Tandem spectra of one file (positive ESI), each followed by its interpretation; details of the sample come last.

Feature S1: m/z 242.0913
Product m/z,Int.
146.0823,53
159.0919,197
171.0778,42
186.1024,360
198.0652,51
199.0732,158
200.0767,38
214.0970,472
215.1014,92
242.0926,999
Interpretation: Peaks explained: 214.0970 C12H12N3O+, 198.0652 C11H8N3O+, 186.1024 C11H12N3+, 159.0919 C10H11N2+. Likely formula C13H11N3O2 ([M+H]+, ion C13H12N3O2+). RT 214 s.

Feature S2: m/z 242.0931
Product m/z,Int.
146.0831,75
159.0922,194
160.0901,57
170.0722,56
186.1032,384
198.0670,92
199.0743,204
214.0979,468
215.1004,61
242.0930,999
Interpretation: Likely formula C13H11N3O2 ([M+H]+, ion C13H12N3O2+). RT 218 s.

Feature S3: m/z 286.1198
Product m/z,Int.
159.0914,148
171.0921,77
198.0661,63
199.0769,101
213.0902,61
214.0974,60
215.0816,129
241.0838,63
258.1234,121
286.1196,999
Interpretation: Best ion formula, uncertain: C15H16N3O3+. RT 219 s.

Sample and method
Organisms in the study include: Pseudomonas, Stenotrophomonas, Achromobacter
Instrument: maXis
Health: cystic fibrosis lung isolate
Material: bacterial culture
Title: MicrobialIsolates CFlungs
